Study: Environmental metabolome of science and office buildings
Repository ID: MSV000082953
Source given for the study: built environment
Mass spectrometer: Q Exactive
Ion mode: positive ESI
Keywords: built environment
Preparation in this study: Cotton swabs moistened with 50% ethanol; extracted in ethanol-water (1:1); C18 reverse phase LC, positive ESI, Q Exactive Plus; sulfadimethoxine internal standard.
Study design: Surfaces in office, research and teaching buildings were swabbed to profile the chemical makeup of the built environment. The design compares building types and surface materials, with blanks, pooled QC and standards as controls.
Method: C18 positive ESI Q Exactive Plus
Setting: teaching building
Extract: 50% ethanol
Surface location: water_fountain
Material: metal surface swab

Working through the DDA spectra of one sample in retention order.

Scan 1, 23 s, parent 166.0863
strong (>30%): 120.0807 [C8H10N+ (loss of CH2O2)]
medium (5-30%): 84.9597 105.0335 [C7H5O+ (loss of C2H7NO)] 109.0284 [C6H5O2+ (loss of C3H7N)] 121.0841 123.0440 [C7H7O2+ (loss of C2H5N)] 166.0859 [C9H12NO2+ precursor]
weak (<5%): 93.0698 95.0491 100.0231 102.9702 103.0541 107.0491 107.0855 109.0647 119.0491 120.9807 121.0649 131.0491 143.9962 147.0552 149.0597
Result: Composition C9H12NO2+; not identified further.

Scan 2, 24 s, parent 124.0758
strong (>30%): 124.0756 [C7H10NO+ precursor]
weak (<5%): 67.0543 [C5H7+ (loss of C2H3NO)] 69.0335 [C4H5O+ (loss of C3H5N)] 69.0700 [C5H9+ (loss of C2HNO)] 79.0542 [C6H7+ (loss of CH3NO)] 80.0494 [C5H6N+ (loss of C2H4O)] 81.0698 [C6H9+ (loss of HNCO)] 82.0651 [C5H8N+ (loss of C2H2O)] 83.0491 [C5H7O+ (loss of C2H3N)] 83.0601 95.0491 [C6H7O+ (loss of CH3N)] 95.0855 96.0443 [C5H6NO+ (loss of C2H4)] 96.0524 96.0807 [C6H10N+ (loss of CO)] 97.0285 97.0648 [C6H9O+ (loss of HCN)] 107.0495 [C7H7O+ (loss of NH3)] 107.0602 107.0855 111.0233 112.0393
Result: Composition C7H10NO+; not identified further.

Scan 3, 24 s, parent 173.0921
strong (>30%): 112.0756 [C6H10NO+ (loss of CH3NO2)]
medium (5-30%): 67.0543 [C5H7+] 69.0699 [C5H9+] 70.0652 [C4H8N+] 84.0807 [C5H10N+ (loss of C2H3NO3)] 86.0964 [C5H12N+ (loss of C2HNO3)] 113.0596 [C6H9O2+ (loss of CH4N2O)] 113.9636 128.9506 130.0862 [C6H12NO2+ (loss of HNCO)] 131.9742 132.1019 146.9612 149.9403 150.0141
weak (<5%): 95.0491 [C6H7O+ (loss of CH6N2O2)] 95.0855 109.1011 113.0790 127.0753 137.0597 159.9690
Result: Composition C7H13N2O3+; not identified further.

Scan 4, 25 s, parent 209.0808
strong (>30%): 55.0182 [C3H3O+] 149.0598 [C9H9O2+ (loss of C2H4O2)] 177.0546 [C10H9O3+ (loss of CH4O)] 209.0792 [C11H13O4+ precursor]
medium (5-30%): 71.0492 [C4H7O+] 84.9597 87.0441 [C4H7O2+] 89.0596 [C4H9O2+] 91.0542 [C7H7+] 93.0699 [C7H9+] 99.0441 [C5H7O2+] 103.0390 [C4H7O3+] 107.0856 [C8H11+] 121.0648 [C8H9O+ (loss of C3H4O3)] 123.0803 [C8H11O+ (loss of C3H2O3)] 131.0493 [C9H7O+ (loss of C2H6O3)] 133.1012 145.0281 [C9H5O2+ (loss of C2H8O2)] 149.0960 151.1117 191.0686 191.1430
Result: Composition C11H13O4+; not identified further.

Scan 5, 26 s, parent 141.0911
strong (>30%): 97.0648 [C6H9O+ (loss of C2H4O)]
medium (5-30%): 55.0182 [C3H3O+ (loss of C5H10O)] 67.0543 [C5H7+ (loss of C3H6O2)] 71.0492 [C4H7O+ (loss of C4H6O)] 72.9371 81.0699 [C6H9+ (loss of C2H4O2)] 95.0491 [C6H7O+ (loss of C2H6O)] 95.0855 [C7H11+ (loss of CH2O2)] 98.0600 98.0681 109.0285 113.9637 123.0804 [C8H11O+ (loss of H2O)] 124.0757 131.9742 141.0910 [C8H13O2+ precursor]
weak (<5%): 85.0284 90.9477 97.0285 99.0441 [C5H7O2+ (loss of C3H6)] 113.0597 123.0440
Result: Composition C8H13O2+; not identified further. May be an in-source fragment.

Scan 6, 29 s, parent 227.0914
strong (>30%): 167.0702 [C9H11O3+ (loss of C2H4O2)] 177.0545 [C10H9O3+ (loss of CH6O2)]
medium (5-30%): 121.0647 [C8H9O+] 137.0597 [C8H9O2+ (loss of C3H6O3)] 149.0597 [C9H9O2+ (loss of C2H6O3)] 182.0927 209.0789 227.0894 [C11H15O5+ precursor]
weak (<5%): 70.0652 85.0648 93.0699 100.1121 103.0543 107.0491 109.1012 131.0491 140.0466 155.0702 159.0441 [C10H7O2+ (loss of CH8O3)] 168.0737 178.0581 191.0697
Result: Ion C11H15O5+, likely [M+H]+ of C11H14O5; structure open.

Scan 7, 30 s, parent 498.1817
strong (>30%): 157.0495 [C7H9O4+]
medium (5-30%): 85.0284 [C4H5O2+] 125.0233 127.0392 [C6H7O3+] 145.0494 [C6H9O4+]
weak (<5%): 91.0391 97.0285 103.0382 109.0284 139.0391 158.0526 163.0598 [C6H11O5+] 166.0865 167.0703 [C9H11O3+] 168.0736 181.0493 [C9H9O4+] 185.0809 186.0844 193.0502 223.0594 [C11H11O5+] 283.0809
Result: Level 3: related to the [M+NH4]+ ion of Orcinol gentiobioside, Cc1cc(O)cc(OC2OC(COC3OC(CO)C(O)C(O)C3O)C(O)C(O)C2O)c1, with +O2 (+31.9898 Da). Ion C19H32NO14+, neutral C19H28O14. The scaffold is a hypothesis.

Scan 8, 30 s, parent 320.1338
strong (>30%): 109.0285 [C6H5O2+] 141.0546 [C7H9O3+]
medium (5-30%): 85.0284 [C4H5O2+] 97.0284 [C5H5O2+] 99.0441 [C5H7O2+] 125.0233 [C6H5O3+] 127.0389 [C6H7O3+] 145.0495 [C6H9O4+] 157.0495 [C7H9O4+]
weak (<5%): 61.0287 69.0335 [C4H5O+] 70.0652 81.0335 86.0964 91.0389 142.0580 173.1288 177.0548 180.0871 259.1153 301.1175 320.1343 [C13H22NO8+ precursor]
Result: Composition C13H22NO8+; not identified further. Likely class: Organooxygen compounds.

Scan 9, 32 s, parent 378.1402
strong (>30%): 140.0467 [C7H8O3+•] 155.0702 [C8H11O3+] 181.0858 [C10H13O3+] 199.0601 [C9H11O5+] 199.0964 [C10H15O4+]
medium (5-30%): 85.0283 [C4H5O2+] 95.0493 [C6H7O+] 97.0285 [C5H5O2+] 123.0439 [C7H7O2+] 127.0388 [C6H7O3+] 137.0597 [C8H9O2+] 145.0497 [C6H9O4+] 180.0867 [C6H14NO5+] 181.0505 200.0640 311.0349
weak (<5%): 72.0808 167.0705 182.0904 215.0871 267.0455 337.1057
Result: [M+NH4]+ of C15H20O10: Glucosyringic acid, COc1cc(C(=O)O)cc(OC)c1OC1OC(CO)C(O)C(O)C1O, or an isomer much like it. Likely class: Tannins.
Structure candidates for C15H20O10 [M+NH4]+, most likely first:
Glucosyringic acid, COc1cc(C(=O)O)cc(OC)c1OC1OC(CO)C(O)C(O)C1O, p=0.35
Benzoic acid + 1O, 2MeO, O-Hex, COc1cc(C(=O)OC2OC(CO)C(O)C(O)C2O)cc(OC)c1O, p=0.18
not listed, p=0.47

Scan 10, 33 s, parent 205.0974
strong (>30%): 146.0600 [C9H8NO+ (loss of C2H5NO)] 188.0706 [C11H10NO2+ (loss of NH3)]
medium (5-30%): 141.0909 144.0809 [C10H10N+ (loss of CH3NO2)] 159.0917 [C10H11N2+ (loss of CH2O2)] 169.0859 189.0741
weak (<5%): 60.0447 67.0544 76.0757 81.0699 95.0492 97.0283 99.0442 109.0647 118.0649 [C8H8N+ (loss of C3H5NO2)] 132.0808 [C9H10N+ (loss of C2H3NO2)] 147.0636 170.0600 [C11H8NO+ (loss of H2O + NH3)] 171.0652 187.0963 205.0973 [C11H13N2O2+ precursor]
Result: C11H12N2O2, [M+H]+: Tryptophan or an isomer (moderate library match). C(N)(Cc1c[nH]c2ccccc12)C(=O)O The isomer O=C(O)CNCc1c[nH]c2ccccc12 fits about as well. (Organoheterocyclic compounds > Indoles and derivatives)

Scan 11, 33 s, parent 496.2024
strong (>30%): 167.0702 [C9H11O3+] 185.0808 [C9H13O4+]
medium (5-30%): 85.0284 [C4H5O2+] 153.0546 [C8H9O3+] 155.0340 186.0840
weak (<5%): 69.0335 [C4H5O+] 73.0284 [C3H5O2+] 97.0284 [C5H5O2+] 115.0388 [C5H7O3+] 127.0389 [C6H7O3+] 133.0492 [C5H9O4+] 137.0235 145.0494 [C6H9O4+] 168.0738 170.0570 263.0913 [C14H15O5+] 281.1032
Result: Formula C20H30O13, ion [M+NH4]+. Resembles 2-[(3,4,5-trihydroxyoxan-2-yl)oxymethyl]-6-(3,4,5-trimethoxyphenoxy)oxane-3,4,5-triol (COc1cc(OC2OC(COC3OCC(O)C(O)C3O)C(O)C(O)C2O)cc(OC)c1OC) but not peak for peak; possibly an isomer. Class: Organooxygen compounds.

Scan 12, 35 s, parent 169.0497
strong (>30%): 109.0284 [C6H5O2+ (loss of C2H4O2)] 123.0804 141.0545 [C7H9O3+ (loss of CO)] 169.0494 [C8H9O4+ precursor]
medium (5-30%): 81.0698 [C6H9+ (loss of C2O4)] 83.0491 [C5H7O+ (loss of C3H2O3)] 95.0491 [C6H7O+ (loss of C2H2O3)] 95.0855 105.0699 109.0648 111.0440 [C6H7O2+ (loss of C2H2O2)] 117.0384 125.0597 [C7H9O2+ (loss of CO2)] 126.0311 [C6H6O3+•] 128.9506 130.9817 133.0648 141.0909 144.9974 146.9613 151.0390 [C8H7O3+ (loss of H2O)] 151.0753
Result: Ion C8H9O4+, likely [M+H]+ of C8H8O4; structure open.
Structure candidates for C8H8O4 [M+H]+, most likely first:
2,6-Dimethoxyquinone, COC1=CC(=O)C=C(OC)C1=O, p=0.18
2,5-Dimethoxy-1,4-benzoquinone, COC1=CC(=O)C(OC)=CC1=O, p=0.14
4,5-dimethoxycyclohexa-3,5-diene-1,2-dione, COC1=CC(=O)C(=O)C=C1OC, p=0.05
3,5-dimethoxycyclohexa-3,5-diene-1,2-dione, COC1=CC(=O)C(=O)C(OC)=C1, p=0.04
not listed, p=0.59

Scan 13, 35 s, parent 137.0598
strong (>30%): 137.0597 [C8H9O2+ precursor]
medium (5-30%): 81.0699 [C6H9+ (loss of C2O2)] 91.0542 [C7H7+ (loss of CH2O2)] 109.0648 [C7H9O+ (loss of CO)] 122.0360 [C7H6O2+•]
weak (<5%): 55.0181 [C3H3O+ (loss of C5H6O)] 67.0543 [C5H7+ (loss of C3H2O2)] 79.0543 [C6H7+ (loss of C2H2O2)] 81.0335 [C5H5O+ (loss of C3H4O)] 92.0575 93.0697 [C7H9+ (loss of CO2)] 94.0412 [C6H6O+•] 95.0491 [C6H7O+ (loss of C2H2O)] 95.0855 109.0285 [C6H5O2+ (loss of C2H4)] 109.1012 110.0602 114.9711 119.0491 [C8H7O+ (loss of H2O)] 119.0853 120.0443 128.9510
Result: Composition C8H9O2+; not identified further.

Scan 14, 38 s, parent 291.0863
strong (>30%): 123.0440 [C7H7O2+] 139.0389 [C7H7O3+]
medium (5-30%): 147.0440 [C9H7O2+] 165.0546 [C9H9O3+] 207.0650 [C11H11O4+ (loss of C4H4O2)] 291.0864 [C15H15O6+ precursor]
weak (<5%): 95.0491 [C6H7O+] 119.0492 [C8H7O+] 124.0473 127.0388 140.0422 151.0389 [C8H7O3+] 161.0596 [C10H9O2+] 163.0390 [C9H7O3+] 166.0579 169.0494 [C8H9O4+] 179.0702 [C10H11O3+] 181.0492 [C9H9O4+] 189.0545 [C11H9O3+] 249.0758 [C13H13O5+ (loss of C2H2O)] 259.1150 273.0749
Result: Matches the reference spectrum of epicatechin. Formula C15H14O6, ion [M+H]+, structure c1c(O)cc2c(c1O)CC(O)C(c1ccc(O)c(O)c1)O2. Could also be 3`,4,4`,5,7-Pentahydroxyflavan (Oc1cc(O)c2c(c1)OC(c1ccc(O)c(O)c1)CC2O). Belongs to Phenylpropanoids and polyketides > Flavonoids.

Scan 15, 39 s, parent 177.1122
strong (>30%): 97.0648 [C6H9O+ (loss of C2H8O3)] 141.0909 [C8H13O2+ (loss of 2 H2O)]
medium (5-30%): 81.0699 [C6H9+ (loss of C2H8O4)] 95.0855 [C7H11+ (loss of CH6O4)] 123.0803 [C8H11O+ (loss of 3 H2O)] 142.0943
weak (<5%): 55.0180 58.0654 79.0541 98.0680 99.0803 119.0491 128.9507 131.0856 146.9612 153.9558 153.9975 159.1018
Result: Ion C8H17O4+, likely [M+H]+ of C8H16O4; structure open.
Structure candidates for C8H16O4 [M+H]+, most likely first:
CC(O)C1(O)CCC(O)OC1C (in silico), p=0.18
2,3-Dihydropyrenophorolic acid, CC(O)CCC(O)CCC(=O)O, p=0.04
not listed, p=0.78

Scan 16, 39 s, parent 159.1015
strong (>30%): 97.0647 [C6H9O+ (loss of C2H6O2)] 141.0908 [C8H13O2+ (loss of H2O)]
medium (5-30%): 81.0698 [C6H9+ (loss of C2H6O3)] 95.0855 [C7H11+ (loss of CH2O2 + H2O)] 98.0680 113.0596 [C6H9O2+ (loss of C2H6O)] 113.9636 123.0803 [C8H11O+ (loss of 2 H2O)]
weak (<5%): 55.0180 55.9347 71.0492 95.0491 99.0439 99.0803 113.0959 117.9593 128.9506 131.9742 141.0547 142.0945 146.9612 153.9556
Result: Ion C8H15O3+, likely [M+H]+ of C8H14O3; structure open.

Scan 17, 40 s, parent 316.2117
strong (>30%): 102.0913 [C5H12NO+] 216.1228 [C10H18NO4+] 316.2115 [C16H30NO5+ precursor]
medium (5-30%): 123.1167 [C9H15+] 149.0596 [C9H9O2+] 150.0630 159.0650 [C7H11O4+] 176.0916 [C7H14NO4+]
weak (<5%): 57.0701 62.0602 [C2H8NO+] 81.0699 [C6H9+] 84.0807 [C5H10N+] 85.0647 [C5H9O+] 99.0440 103.0944 105.0333 115.0387 [C5H7O3+] 128.1068 [C7H14NO+] 184.1696 200.1033 217.1263 275.0213
Result: Ion C16H30NO5+, likely [M+H]+ of C16H29NO5; structure open.
Structure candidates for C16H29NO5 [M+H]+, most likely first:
COC(=O)CCC(=O)OCCN1C(C)(C)CC(O)CC1(C)C, p=0.49
C=C(CC(=O)OC)OOCCN1C(C)(C)CC(O)CC1(C)C, p=0.06
COC(=O)CCC(=O)OCCN1C(C)(C)CCC(O)C1(C)C, p=0.03
not listed, p=0.42

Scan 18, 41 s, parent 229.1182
strong (>30%): 70.0651 [C4H8N+] 72.0808 [C4H10N+] 86.0964 [C5H12N+] 116.0705 [C5H10NO2+] 151.0753 [C9H11O2+ (loss of CH6N2O2)] 167.0701 [C9H11O3+ (loss of CH6N2O)] 169.0857 [C9H13O3+ (loss of CH4N2O)] 183.1134 [C9H15N2O2+ (loss of CH2O2)]
medium (5-30%): 81.0698 [C6H9+] 84.0443 [C4H6NO+] 95.0854 [C7H11+] 99.0440 [C5H7O2+] 105.0697 [C8H9+] 109.0648 [C7H9O+] 109.1012 [C8H13+] 118.0861 [C5H12NO2+] 123.0803 [C8H11O+] 125.0596 [C7H9O2+] 130.1225 [C7H16NO+ (loss of C3HNO3)] 165.0909 193.0855 211.0963
Result: Ion C10H17N2O4+, likely [M+H]+ of C10H16N2O4; structure open.

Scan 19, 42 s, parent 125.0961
strong (>30%): 83.0491 [C5H7O+ (loss of C3H6)] 97.0647 [C6H9O+ (loss of C2H4)] 107.0854 [C8H11+ (loss of H2O)] 125.0960 [C8H13O+ precursor]
medium (5-30%): 55.0181 [C3H3O+ (loss of C5H10)] 55.0545 [C4H7+ (loss of C4H6O)] 69.0335 [C4H5O+ (loss of C4H8)] 69.0699 [C5H9+ (loss of C3H4O)] 79.0542 [C6H7+ (loss of C2H6O)] 80.0495 81.0698 [C6H9+ (loss of C2H4O)] 83.0855 [C6H11+ (loss of C2H2O)] 84.0443 84.9596 97.0284 98.0600 108.0443
weak (<5%): 81.0335 [C5H5O+ (loss of C3H8)] 82.0650 102.9701 107.0491 108.0887
Result: Composition C8H13O+; not identified further. May be an in-source fragment.

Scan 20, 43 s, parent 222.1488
strong (>30%): 91.0542 [C7H7+] 222.1487 [C13H20NO2+ precursor]
medium (5-30%): 73.0284 [C3H5O2+] 87.0441 [C4H7O2+] 130.0862 [C6H12NO2+ (loss of C7H8)] 136.1120 [C9H14N+ (loss of C4H6O2)] 157.9739 181.0842
weak (<5%): 89.0597 95.0491 [C6H7O+] 101.0597 [C5H9O2+] 107.0855 111.0440 [C6H7O2+] 111.9681 139.9632 163.0753 176.1066 [C11H14NO+ (loss of C2H6O)] 176.9815 177.0910 [C11H13O2+ (loss of C2H7N)] 178.1219 199.9967 204.0632
Result: Composition C13H20NO2+; not identified further. May be an in-source fragment.

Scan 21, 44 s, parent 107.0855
strong (>30%): 79.0542 [C6H7+ (loss of C2H4)] 91.0542 [C7H7+ (loss of CH4)] 105.0699 107.0855 [C8H11+ precursor]
medium (5-30%): 65.0387 [C5H5+ (loss of C3H6)] 95.0491
weak (<5%): 53.0389 60.0446 67.0544 [C5H7+ (loss of C3H4)] 70.0652 80.0495 80.0574 88.0758 89.0596 92.0570 92.0621
Result: Composition C8H11+; not identified further. May be an in-source fragment.

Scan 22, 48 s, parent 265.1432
strong (>30%): 135.0803 [C9H11O+] 247.1319 [C15H19O3+ (loss of H2O)] 265.1424 [C15H21O4+ precursor]
medium (5-30%): 93.0699 [C7H9+] 95.0490 [C6H7O+] 99.0440 [C5H7O2+] 105.0698 [C8H9+] 119.0853 [C9H11+] 121.0646 [C8H9O+] 139.0394 [C7H7O3+] 147.0804 [C10H11O+] 159.0804 [C11H11O+] 159.1167 [C12H15+] 161.0963 [C11H13O+] 165.0909 [C10H13O2+] 175.0750 [C11H11O2+ (loss of C4H10O2)] 175.1115 [C12H15O+ (loss of C3H6O3)] 187.1117 [C13H15O+ (loss of C2H6O3)] 193.0858 [C11H13O3+ (loss of C4H8O)] 203.1062 [C13H15O2+ (loss of C2H6O2)] 225.1094 229.1241
Result: Ion C15H21O4+, likely [M+H]+ of C15H20O4; structure open.

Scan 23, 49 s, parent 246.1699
strong (>30%): 85.0284 [C4H5O2+] 99.0442 [C5H7O2+] 124.0869 151.0755 [C9H11O2+ (loss of C3H13NO2)] 169.0860 [C9H13O3+ (loss of C3H11NO)] 183.0313 183.1015 [C10H15O3+ (loss of C2H9NO)] 187.0965 [C9H15O4+ (loss of C3H9N)] 188.0697 204.9273 205.0822 246.1697 [C12H24NO4+ precursor]
medium (5-30%): 95.0490 [C6H7O+] 116.0706 [C5H10NO2+] 123.0801 [C8H11O+] 125.0963 [C8H13O+] 139.0391 151.0392 165.0905 [C10H13O2+ (loss of C2H11NO2)] 176.9718 193.0861 218.0782
Result: Composition C12H24NO4+; not identified further.

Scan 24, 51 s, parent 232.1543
strong (>30%): 72.0808 [C4H10N+] 86.0963 [C5H12N+]
medium (5-30%): 55.0546 [C4H7+] 81.0699 [C6H9+] 95.0490 [C6H7O+] 95.0856 [C7H11+] 97.0647 [C6H9O+] 99.0440 [C5H7O2+] 107.0855 [C8H11+] 109.0648 [C7H9O+] 111.0803 [C7H11O+] 113.0596 [C6H9O2+] 125.0962 [C8H13O+] 137.0601 [C8H9O2+ (loss of C3H13NO2)] 151.0761 [C9H11O2+ (loss of C2H11NO2)] 169.0865 [C9H13O3+ (loss of C2H9NO)] 174.1277 179.0701 191.0490 197.0811 208.9576 215.0896
Result: Composition C11H22NO4+; not identified further.

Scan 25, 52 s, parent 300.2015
strong (>30%): 89.0597 [C4H9O2+ from *CCOCCO] 133.0859 [C6H13O3+ from *CCOCCOCCO] 283.1750 [C12H27O7+ (loss of NH3)]
medium (5-30%): 87.0440 [C4H7O2+] 143.1068 [C8H15O2+] 177.1121 185.0810 239.1486 [C10H23O6+ from *OCCOCCOCCOCCOCCO] 259.0254 259.0681 268.0701 284.1788
weak (<5%): 85.0283 97.0287 125.0960 153.0542 195.1228 203.0221 231.0323 241.0155 281.1379 283.0571
Result: Best structure, with high confidence: Hexaethylene glycol, OCCOCCOCCOCCOCCOCCO (C12H26O7, [M+NH4]+). Likely class: Organooxygen compounds.
Structure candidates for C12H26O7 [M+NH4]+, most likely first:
Hexaethylene glycol, OCCOCCOCCOCCOCCOCCO, p=0.90
not listed, p=0.10
